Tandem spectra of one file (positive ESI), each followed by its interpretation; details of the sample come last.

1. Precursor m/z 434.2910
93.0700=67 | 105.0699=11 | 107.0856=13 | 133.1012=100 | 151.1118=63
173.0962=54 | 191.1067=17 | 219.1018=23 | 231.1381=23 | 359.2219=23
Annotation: Composition C25H40NO5+; not identified further. Confidence 0.98. RT 618 s.
Peaks:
  359.2219: C22H31O4+
  231.1381: C15H19O2+
  219.1018: C13H15O3+
  191.1067: C12H15O2+
  173.0962: C12H13O+
  151.1118: C10H15O+
  133.1012: C10H13+
  107.0856: C8H11+
  105.0699: C8H9+
  93.0700: C7H9+

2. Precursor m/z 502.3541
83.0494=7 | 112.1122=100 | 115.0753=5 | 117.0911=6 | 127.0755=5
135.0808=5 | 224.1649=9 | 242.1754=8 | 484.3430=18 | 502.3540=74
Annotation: Composition C30H48NO5+; not identified further. Confidence 0.99. RT 589 s.
Peaks:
  502.3540: C30H48NO5+ (precursor)
  484.3430: C30H46NO4+
  242.1754: C13H24NO3+
  224.1649: C13H22NO2+
  135.0808: C9H11O+
  127.0755: C7H11O2+
  117.0911: C6H13O2+
  115.0753: C6H11O2+
  112.1122: C7H14N+
  83.0494: C5H7O+

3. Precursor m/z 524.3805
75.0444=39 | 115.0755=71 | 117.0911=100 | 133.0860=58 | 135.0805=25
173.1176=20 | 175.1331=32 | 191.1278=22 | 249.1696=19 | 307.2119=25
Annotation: Likely formula C26H50O9 ([M+NH4]+, ion C26H54NO9+). Confidence 0.90. RT 585 s.
Peaks:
  307.2119: C15H31O6+
  249.1696: C12H25O5+
  191.1278: C9H19O4+
  175.1331: C9H19O3+
  173.1176: C9H17O3+
  135.0805: C9H11O+
  133.0860: C6H13O3+
  117.0911: C6H13O2+
  115.0755: C6H11O2+
  75.0444: C3H7O2+

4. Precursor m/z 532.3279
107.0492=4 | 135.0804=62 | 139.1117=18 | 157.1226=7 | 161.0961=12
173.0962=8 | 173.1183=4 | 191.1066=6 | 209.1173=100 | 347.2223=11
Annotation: Likely formula C30H42O7 ([M+NH4]+, ion C30H46NO7+). Confidence 0.96. RT 616 s.
Peaks:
  347.2223: C21H31O4+
  209.1173: C12H17O3+
  191.1066: C12H15O2+
  173.0962: C12H13O+
  161.0961: C11H13O+
  157.1226: C9H17O2+
  139.1117: C9H15O+
  135.0804: C9H11O+
  107.0492: C7H7O+

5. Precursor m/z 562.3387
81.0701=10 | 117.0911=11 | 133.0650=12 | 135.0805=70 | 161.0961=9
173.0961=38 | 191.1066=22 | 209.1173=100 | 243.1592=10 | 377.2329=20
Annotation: Likely formula C31H44O8 ([M+NH4]+, ion C31H48NO8+). Confidence 1.00. RT 601 s.
Peaks:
  377.2329: C22H33O5+
  243.1592: C13H23O4+
  209.1173: C12H17O3+
  191.1066: C12H15O2+
  173.0961: C12H13O+
  161.0961: C11H13O+
  135.0805: C9H11O+
  133.0650: C9H9O+
  117.0911: C6H13O2+
  81.0701: C6H9+

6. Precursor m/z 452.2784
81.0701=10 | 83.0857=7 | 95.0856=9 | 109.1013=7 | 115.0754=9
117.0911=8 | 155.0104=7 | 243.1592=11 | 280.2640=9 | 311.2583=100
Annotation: Lipid: LPE 16:1 (C21H42NO7P, [M+H]+). The chain is known only by its carbons and double bonds. RT 591 s.
Peaks:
  311.2583: C19H35O3+
  280.2640: C18H34NO+
  243.1592: C13H23O4+
  155.0104: C3H8O5P+
  117.0911: C6H13O2+
  115.0754: C6H11O2+
  109.1013: C8H13+
  95.0856: C7H11+
  83.0857: C6H11+
  81.0701: C6H9+

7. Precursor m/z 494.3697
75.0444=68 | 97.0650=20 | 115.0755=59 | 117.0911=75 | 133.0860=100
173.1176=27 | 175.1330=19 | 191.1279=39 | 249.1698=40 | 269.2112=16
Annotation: Likely formula C25H48O8 ([M+NH4]+, ion C25H52NO8+). Confidence 0.95. RT 604 s.
Peaks:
  269.2112: C16H29O3+
  249.1698: C12H25O5+
  191.1279: C9H19O4+
  175.1330: C9H19O3+
  173.1176: C9H17O3+
  133.0860: C6H13O3+
  117.0911: C6H13O2+
  115.0755: C6H11O2+
  97.0650: C6H9O+
  75.0444: C3H7O2+

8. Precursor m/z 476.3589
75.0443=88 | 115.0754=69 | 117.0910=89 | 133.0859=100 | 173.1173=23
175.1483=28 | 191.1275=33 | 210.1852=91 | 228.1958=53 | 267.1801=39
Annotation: Composition C25H50NO7+; not identified further. Confidence 0.95. RT 570 s.
Peaks:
  267.1801: C12H27O6+
  228.1958: C13H26NO2+
  210.1852: C13H24NO+
  191.1275: C9H19O4+
  175.1483: C13H19+
  173.1173: C9H17O3+
  117.0910: C6H13O2+
  115.0754: C6H11O2+
  75.0443: C3H7O2+

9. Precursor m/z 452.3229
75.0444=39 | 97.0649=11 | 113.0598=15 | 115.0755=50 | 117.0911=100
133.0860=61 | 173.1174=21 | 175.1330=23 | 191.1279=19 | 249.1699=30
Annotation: Likely formula C22H42O8 ([M+NH4]+, ion C22H46NO8+). Confidence 0.97. RT 579 s.
Peaks:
  249.1699: C12H25O5+
  191.1279: C9H19O4+
  175.1330: C9H19O3+
  173.1174: C9H17O3+
  133.0860: C6H13O3+
  117.0911: C6H13O2+
  115.0755: C6H11O2+
  113.0598: C6H9O2+
  97.0649: C6H9O+
  75.0444: C3H7O2+

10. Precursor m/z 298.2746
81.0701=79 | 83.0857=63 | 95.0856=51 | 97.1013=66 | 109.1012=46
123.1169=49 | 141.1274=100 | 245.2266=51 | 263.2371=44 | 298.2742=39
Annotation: Composition C18H36NO2+; not identified further. Confidence 1.00. RT 629 s.
Peaks:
  298.2742: C18H36NO2+ (precursor)
  263.2371: C18H31O+
  245.2266: C18H29+
  141.1274: C9H17O+
  123.1169: C9H15+
  109.1012: C8H13+
  97.1013: C7H13+
  95.0856: C7H11+
  83.0857: C6H11+
  81.0701: C6H9+

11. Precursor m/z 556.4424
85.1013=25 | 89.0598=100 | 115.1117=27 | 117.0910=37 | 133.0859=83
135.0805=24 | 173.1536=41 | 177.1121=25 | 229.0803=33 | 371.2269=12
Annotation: Composition C28H62NO9+; not identified further. Confidence 1.00. RT 636 s.
Peaks:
  371.2269: C16H35O9+
  177.1121: C8H17O4+
  173.1536: C10H21O2+
  135.0805: C9H11O+
  133.0859: C6H13O3+
  117.0910: C6H13O2+
  115.1117: C7H15O+
  89.0598: C4H9O2+
  85.1013: C6H13+

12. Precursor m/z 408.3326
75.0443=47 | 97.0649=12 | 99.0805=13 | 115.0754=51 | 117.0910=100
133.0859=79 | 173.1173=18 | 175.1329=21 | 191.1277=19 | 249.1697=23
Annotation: Likely formula C21H42O6 ([M+NH4]+, ion C21H46NO6+). Confidence 0.98. RT 640 s.
Peaks:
  249.1697: C12H25O5+
  191.1277: C9H19O4+
  175.1329: C9H19O3+
  173.1173: C9H17O3+
  117.0910: C6H13O2+
  115.0754: C6H11O2+
  99.0805: C6H11O+
  97.0649: C6H9O+
  75.0443: C3H7O2+

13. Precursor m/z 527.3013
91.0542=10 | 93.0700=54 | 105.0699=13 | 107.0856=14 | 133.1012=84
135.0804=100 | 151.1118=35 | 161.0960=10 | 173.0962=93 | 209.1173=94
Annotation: Best ion formula, uncertain: C31H43O7+. Confidence 0.70. RT 606 s.
Peaks:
  209.1173: C12H17O3+
  173.0962: C12H13O+
  161.0960: C11H13O+
  151.1118: C10H15O+
  135.0804: C9H11O+
  133.1012: C10H13+
  107.0856: C8H11+
  105.0699: C8H9+
  93.0700: C7H9+
  91.0542: C7H7+

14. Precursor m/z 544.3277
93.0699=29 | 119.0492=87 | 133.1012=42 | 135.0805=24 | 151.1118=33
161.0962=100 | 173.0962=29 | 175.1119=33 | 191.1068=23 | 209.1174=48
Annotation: Likely formula C31H42O7 ([M+NH4]+, ion C31H46NO7+). Class: Benzene and substituted derivatives. Confidence 0.96. RT 616 s.
Peaks:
  209.1174: C12H17O3+
  191.1068: C12H15O2+
  175.1119: C12H15O+
  173.0962: C12H13O+
  161.0962: C11H13O+
  151.1118: C10H15O+
  135.0805: C9H11O+
  133.1012: C10H13+
  119.0492: C8H7O+
  93.0699: C7H9+

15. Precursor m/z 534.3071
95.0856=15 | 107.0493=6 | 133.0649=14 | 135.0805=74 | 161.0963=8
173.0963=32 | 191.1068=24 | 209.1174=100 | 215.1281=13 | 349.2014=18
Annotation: Likely formula C29H40O8 ([M+NH4]+, ion C29H44NO8+). Class: Benzene and substituted derivatives. Confidence 1.00. RT 576 s.
Peaks:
  349.2014: C20H29O5+
  215.1281: C11H19O4+
  209.1174: C12H17O3+
  191.1068: C12H15O2+
  173.0963: C12H13O+
  161.0963: C11H13O+
  135.0805: C9H11O+
  133.0649: C9H9O+
  107.0493: C7H7O+
  95.0856: C7H11+

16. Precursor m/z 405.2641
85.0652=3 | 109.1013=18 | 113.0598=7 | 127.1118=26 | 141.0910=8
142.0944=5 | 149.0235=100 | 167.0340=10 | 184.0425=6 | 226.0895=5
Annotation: Likely formula C24H36O5 ([M+H]+, ion C24H37O5+). Confidence 0.97. RT 628 s.
Structure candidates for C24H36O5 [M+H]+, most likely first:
  2-O-octanoyl 1-O-octyl benzene-1,2-dicarboxylate, CCCCCCCCOC(=O)c1ccccc1C(=O)OC(=O)CCCCCCC, p=0.07
  CCCCC(CC)COC(=O)c1ccccc1C(=O)OCC(CC)CCC(C)=O (in silico), p=0.05
  CCCCCCCCOC(=O)c1ccccc1C(=O)OCCCCCCCC=O (in silico), p=0.03
  not listed, p=0.85
Peaks:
  167.0340: C8H7O4+
  149.0235: C8H5O3+
  141.0910: C8H13O2+
  127.1118: C8H15O+
  113.0598: C6H9O2+
  109.1013: C8H13+

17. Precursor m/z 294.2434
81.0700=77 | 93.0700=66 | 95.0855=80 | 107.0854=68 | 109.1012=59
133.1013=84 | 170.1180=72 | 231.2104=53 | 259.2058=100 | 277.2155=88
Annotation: Composition C18H32NO2+; not identified further. Confidence 1.00. RT 610 s.
Peaks:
  277.2155: C18H29O2+
  259.2058: C18H27O+
  231.2104: C17H27+
  170.1180: C9H16NO2+
  133.1013: C10H13+
  109.1012: C8H13+
  107.0854: C8H11+
  95.0855: C7H11+
  93.0700: C7H9+
  81.0700: C6H9+

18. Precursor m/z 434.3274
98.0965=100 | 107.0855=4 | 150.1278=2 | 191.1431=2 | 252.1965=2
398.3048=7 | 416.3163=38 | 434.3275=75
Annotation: Composition C26H44NO4+; not identified further. Confidence 1.00. RT 602 s.
Peaks:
  434.3275: C26H44NO4+ (precursor)
  416.3163: C26H42NO3+
  398.3048: C26H40NO2+
  98.0965: C6H12N+

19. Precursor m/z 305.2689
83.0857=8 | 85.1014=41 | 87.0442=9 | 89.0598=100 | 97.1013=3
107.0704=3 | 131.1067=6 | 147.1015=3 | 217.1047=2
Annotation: Likely formula C17H36O4 ([M+H]+, ion C17H37O4+). Confidence 0.99. RT 637 s.
Structure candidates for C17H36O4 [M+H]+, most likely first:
  CCCCCCCCCCOCCOCCOCC(C)O (in silico), p=0.17
  CCCCCCCCCCOCCOCCOCCCO (in silico), p=0.03
  not listed, p=0.80
Peaks:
  131.1067: C7H15O2+
  87.0442: C4H7O2+
  85.1014: C6H13+
  83.0857: C6H11+

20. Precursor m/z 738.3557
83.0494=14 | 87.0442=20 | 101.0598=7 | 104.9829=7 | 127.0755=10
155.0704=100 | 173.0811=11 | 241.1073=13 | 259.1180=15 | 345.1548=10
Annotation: Likely formula C33H52O17 ([M+NH4]+, ion C33H56NO17+). Confidence 0.95. RT 594 s.
Structure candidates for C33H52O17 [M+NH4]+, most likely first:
  COC(=O)CC(C)OC(=O)CC(C)OC(=O)CC(C)OC(=O)CC(C)OC(=O)CC(C)OC(=O)CC(C)OC(=O)CC(C)OC(=O)CC(C)O (in silico), p=0.19
  not listed, p=0.81
Peaks:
  345.1548: C16H25O8+
  259.1180: C12H19O6+
  241.1073: C12H17O5+
  173.0811: C8H13O4+
  155.0704: C8H11O3+
  127.0755: C7H11O2+
  104.9829: C2HO5+
  101.0598: C5H9O2+
  87.0442: C4H7O2+
  83.0494: C5H7O+

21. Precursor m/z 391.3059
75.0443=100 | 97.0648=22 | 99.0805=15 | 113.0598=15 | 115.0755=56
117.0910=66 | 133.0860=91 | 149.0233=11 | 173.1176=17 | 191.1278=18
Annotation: Likely formula C21H42O6 ([M+H]+, ion C21H43O6+). Confidence 0.94. RT 642 s.
Peaks:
  191.1278: C9H19O4+
  173.1176: C9H17O3+
  117.0910: C6H13O2+
  115.0755: C6H11O2+
  113.0598: C6H9O2+
  99.0805: C6H11O+
  97.0648: C6H9O+
  75.0443: C3H7O2+

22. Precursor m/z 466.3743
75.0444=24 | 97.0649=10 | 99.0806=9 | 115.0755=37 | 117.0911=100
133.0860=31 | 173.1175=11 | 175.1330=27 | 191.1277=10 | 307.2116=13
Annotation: Likely formula C24H48O7 ([M+NH4]+, ion C24H52NO7+). Confidence 1.00. RT 652 s.
Peaks:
  307.2116: C15H31O6+
  191.1277: C9H19O4+
  175.1330: C9H19O3+
  173.1175: C9H17O3+
  117.0911: C6H13O2+
  115.0755: C6H11O2+
  99.0806: C6H11O+
  97.0649: C6H9O+
  75.0444: C3H7O2+

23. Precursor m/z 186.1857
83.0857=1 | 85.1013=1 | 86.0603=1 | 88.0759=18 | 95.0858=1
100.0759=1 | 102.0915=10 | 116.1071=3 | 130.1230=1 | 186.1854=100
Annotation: Composition C11H24NO+; not identified further. Confidence 1.00. RT 583 s.
Peaks:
  186.1854: C11H24NO+ (precursor)
  130.1230: C7H16NO+
  116.1071: C6H14NO+
  102.0915: C5H12NO+
  100.0759: C5H10NO+
  88.0759: C4H10NO+
  85.1013: C6H13+
  83.0857: C6H11+

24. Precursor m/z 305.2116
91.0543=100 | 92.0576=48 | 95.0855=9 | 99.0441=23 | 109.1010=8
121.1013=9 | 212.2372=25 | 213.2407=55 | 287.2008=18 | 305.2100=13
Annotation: Composition C19H29O3+; not identified further. Confidence 1.00. RT 615 s.
Peaks:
  305.2100: C19H29O3+ (precursor)
  287.2008: C19H27O2+
  121.1013: C9H13+
  109.1010: C8H13+
  99.0441: C5H7O2+
  95.0855: C7H11+
  91.0543: C7H7+

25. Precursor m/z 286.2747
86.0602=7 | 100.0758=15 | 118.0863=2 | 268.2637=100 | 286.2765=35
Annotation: Likely formula C17H35NO2 ([M+H]+, ion C17H36NO2+). Confidence 0.89. RT 573 s.
Peaks:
  286.2765: C17H36NO2+ (precursor)
  268.2637: C17H34NO+
  100.0758: C5H10NO+
  86.0602: C4H8NO+

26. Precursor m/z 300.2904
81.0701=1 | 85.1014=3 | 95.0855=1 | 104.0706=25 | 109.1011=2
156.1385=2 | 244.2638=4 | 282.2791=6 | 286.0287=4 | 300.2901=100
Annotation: Likely formula C18H37NO2 ([M+H]+, ion C18H38NO2+). Confidence 0.72. RT 597 s.
Peaks:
  300.2901: C18H38NO2+ (precursor)
  282.2791: C18H36NO+
  244.2638: C15H34NO+
  156.1385: C9H18NO+
  109.1011: C8H13+
  104.0706: C4H10NO2+
  95.0855: C7H11+
  85.1014: C6H13+
  81.0701: C6H9+

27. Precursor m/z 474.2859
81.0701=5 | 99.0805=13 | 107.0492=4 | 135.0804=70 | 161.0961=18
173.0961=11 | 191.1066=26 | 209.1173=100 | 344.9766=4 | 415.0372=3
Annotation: Composition C27H40NO6+; not identified further. Class: Benzene and substituted derivatives. Confidence 0.94. RT 615 s.
Peaks:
  209.1173: C12H17O3+
  191.1066: C12H15O2+
  173.0961: C12H13O+
  161.0961: C11H13O+
  135.0804: C9H11O+
  107.0492: C7H7O+
  99.0805: C6H11O+
  81.0701: C6H9+

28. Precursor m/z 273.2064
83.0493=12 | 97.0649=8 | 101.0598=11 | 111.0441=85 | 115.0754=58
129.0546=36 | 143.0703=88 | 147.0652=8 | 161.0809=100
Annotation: Composition C15H29O4+; not identified further. Class: Fatty Acyls. Confidence 1.00. RT 644 s.
Peaks:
  161.0809: C7H13O4+
  147.0652: C6H11O4+
  143.0703: C7H11O3+
  129.0546: C6H9O3+
  115.0754: C6H11O2+
  111.0441: C6H7O2+
  101.0598: C5H9O2+
  97.0649: C6H9O+
  83.0493: C5H7O+

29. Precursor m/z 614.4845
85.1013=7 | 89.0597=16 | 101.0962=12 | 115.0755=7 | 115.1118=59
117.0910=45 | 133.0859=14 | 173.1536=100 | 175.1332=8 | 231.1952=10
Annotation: Likely formula C31H64O10 ([M+NH4]+, ion C31H68NO10+). Confidence 0.96. RT 647 s.
Structure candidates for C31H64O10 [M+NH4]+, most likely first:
  CCCCOCC(C)OCC(C)OCC(C)OCC(C)OCC(C)OCC(C)OCC(C)OCC(C)OCC(C)O, p=0.43
  CCCCOC(C)COC(C)COC(C)COC(C)COC(C)COC(C)COC(C)COC(C)COC(C)CO, p=0.14
  not listed, p=0.43
Peaks:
  231.1952: C13H27O3+
  175.1332: C9H19O3+
  173.1536: C10H21O2+
  133.0859: C6H13O3+
  117.0910: C6H13O2+
  115.1118: C7H15O+
  115.0755: C6H11O2+
  101.0962: C6H13O+
  89.0597: C4H9O2+
  85.1013: C6H13+

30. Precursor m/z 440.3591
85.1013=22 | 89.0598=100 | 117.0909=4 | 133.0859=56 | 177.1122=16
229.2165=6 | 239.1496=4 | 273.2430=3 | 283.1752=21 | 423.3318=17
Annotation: Likely formula C22H46O7 ([M+NH4]+, ion C22H50NO7+). Class: Organooxygen compounds. Confidence 0.99. RT 621 s.
Structure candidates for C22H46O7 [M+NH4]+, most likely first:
  CCCCCCCCCCOCCOCCOCCOCCOCCOCCO, p=0.45
  CC(C)CCCCCCCOCCOCCOCCOCCOCCOCCO, p=0.06
  not listed, p=0.49
Peaks:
  423.3318: C22H47O7+
  283.1752: C12H27O7+
  229.2165: C14H29O2+
  177.1122: C8H17O4+
  133.0859: C6H13O3+
  117.0909: C6H13O2+
  89.0598: C4H9O2+
  85.1013: C6H13+

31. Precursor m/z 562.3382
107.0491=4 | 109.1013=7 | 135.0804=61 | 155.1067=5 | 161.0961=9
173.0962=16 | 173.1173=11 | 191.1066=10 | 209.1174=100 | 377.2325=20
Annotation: Likely formula C31H44O8 ([M+NH4]+, ion C31H48NO8+). Class: Benzene and substituted derivatives. Confidence 0.99. RT 622 s.
Peaks:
  377.2325: C22H33O5+
  209.1174: C12H17O3+
  191.1066: C12H15O2+
  173.1173: C9H17O3+
  173.0962: C12H13O+
  161.0961: C11H13O+
  155.1067: C9H15O2+
  135.0804: C9H11O+
  109.1013: C8H13+

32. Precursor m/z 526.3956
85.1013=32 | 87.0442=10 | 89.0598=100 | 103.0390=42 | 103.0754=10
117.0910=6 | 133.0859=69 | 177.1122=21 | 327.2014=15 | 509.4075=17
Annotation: Likely formula C26H52O9 ([M+NH4]+, ion C26H56NO9+). Confidence 0.97. RT 650 s.
Structure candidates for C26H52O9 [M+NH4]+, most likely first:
  CCCCCCCCCCCCOCCOCCOCCOCCOCCOCCOCC(=O)O, p=0.18
  not listed, p=0.82
Peaks:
  327.2014: C14H31O8+
  177.1122: C8H17O4+
  133.0859: C6H13O3+
  117.0910: C6H13O2+
  103.0754: C5H11O2+
  103.0390: C4H7O3+
  89.0598: C4H9O2+
  87.0442: C4H7O2+
  85.1013: C6H13+

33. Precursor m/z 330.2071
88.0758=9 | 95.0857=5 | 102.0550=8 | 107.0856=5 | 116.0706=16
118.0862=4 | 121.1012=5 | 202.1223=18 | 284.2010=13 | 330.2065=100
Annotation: Composition C20H28NO3+; not identified further. Confidence 0.99. RT 603 s.
Peaks:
  330.2065: C20H28NO3+ (precursor)
  284.2010: C19H26NO+
  202.1223: C13H16NO+
  121.1012: C9H13+
  118.0862: C5H12NO2+
  116.0706: C5H10NO2+
  107.0856: C8H11+
  102.0550: C4H8NO2+
  95.0857: C7H11+
  88.0758: C4H10NO+

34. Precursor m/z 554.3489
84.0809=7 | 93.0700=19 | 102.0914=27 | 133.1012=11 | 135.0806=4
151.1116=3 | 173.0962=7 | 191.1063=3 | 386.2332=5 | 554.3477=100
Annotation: Composition C33H48NO6+; not identified further. Confidence 0.92. RT 566 s.
Peaks:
  554.3477: C33H48NO6+ (precursor)
  386.2332: C23H32NO4+
  191.1063: C12H15O2+
  173.0962: C12H13O+
  151.1116: C10H15O+
  135.0806: C9H11O+
  133.1012: C10H13+
  102.0914: C5H12NO+
  93.0700: C7H9+
  84.0809: C5H10N+

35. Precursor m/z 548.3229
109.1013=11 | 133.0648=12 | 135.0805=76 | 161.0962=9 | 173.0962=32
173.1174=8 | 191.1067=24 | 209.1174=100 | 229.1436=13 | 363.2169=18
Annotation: Likely formula C30H42O8 ([M+NH4]+, ion C30H46NO8+). Confidence 0.99. RT 589 s.
Peaks:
  363.2169: C21H31O5+
  229.1436: C12H21O4+
  209.1174: C12H17O3+
  191.1067: C12H15O2+
  173.1174: C9H17O3+
  173.0962: C12H13O+
  161.0962: C11H13O+
  135.0805: C9H11O+
  133.0648: C9H9O+
  109.1013: C8H13+

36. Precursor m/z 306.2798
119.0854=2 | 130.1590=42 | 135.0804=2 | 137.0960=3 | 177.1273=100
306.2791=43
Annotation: Likely formula C20H35NO ([M+H]+, ion C20H36NO+). Class: Benzene and substituted derivatives. Confidence 0.78. RT 569 s.
Structure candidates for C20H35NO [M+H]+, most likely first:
  2-tert-butyl-6-[(dibutylamino)methyl]-4-methylphenol, CCCCN(CCCC)Cc1cc(C)cc(C(C)(C)C)c1O, p=0.34
  2-tert-butyl-4-[(dibutylamino)methyl]-6-methylphenol, CCCCN(CCCC)Cc1cc(C)c(O)c(C(C)(C)C)c1, p=0.04
  not listed, p=0.62
Peaks:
  306.2791: C20H36NO+ (precursor)
  177.1273: C12H17O+
  130.1590: C8H20N+

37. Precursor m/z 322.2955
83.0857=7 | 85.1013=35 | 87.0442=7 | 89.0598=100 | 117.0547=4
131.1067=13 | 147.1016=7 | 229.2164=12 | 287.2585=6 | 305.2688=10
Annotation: Likely formula C17H36O4 ([M+NH4]+, ion C17H40NO4+). Class: Organooxygen compounds. Confidence 0.99. RT 637 s.
Structure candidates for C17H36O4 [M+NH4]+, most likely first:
  CCCCCCCCCCOCCOCCOCC(C)O (in silico), p=0.16
  not listed, p=0.84
Peaks:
  305.2688: C17H37O4+
  287.2585: C17H35O3+
  229.2164: C14H29O2+
  147.1016: C7H15O3+
  131.1067: C7H15O2+
  117.0547: C5H9O3+
  87.0442: C4H7O2+
  85.1013: C6H13+
  83.0857: C6H11+

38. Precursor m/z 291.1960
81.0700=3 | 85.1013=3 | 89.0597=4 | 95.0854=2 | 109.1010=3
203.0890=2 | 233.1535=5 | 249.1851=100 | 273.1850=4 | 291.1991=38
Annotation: Composition C18H27O3+; not identified further. Confidence 1.00. RT 609 s.
Peaks:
  291.1991: C18H27O3+ (precursor)
  249.1851: C16H25O2+
  233.1535: C15H21O2+

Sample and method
Source given for the study: environmental samples
Instrument: Q Exactive
Study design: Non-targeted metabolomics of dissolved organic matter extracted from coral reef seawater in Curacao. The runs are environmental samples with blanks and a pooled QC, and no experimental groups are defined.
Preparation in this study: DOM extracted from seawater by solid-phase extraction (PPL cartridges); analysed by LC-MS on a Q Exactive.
This injection: extract: solid-phase extraction (PPL); method: Q Exactive LC-MS; material: coral reef seawater dissolved organic matter; setting: coral reef
Dataset: DOM - Curacao Coral Reef
Tags: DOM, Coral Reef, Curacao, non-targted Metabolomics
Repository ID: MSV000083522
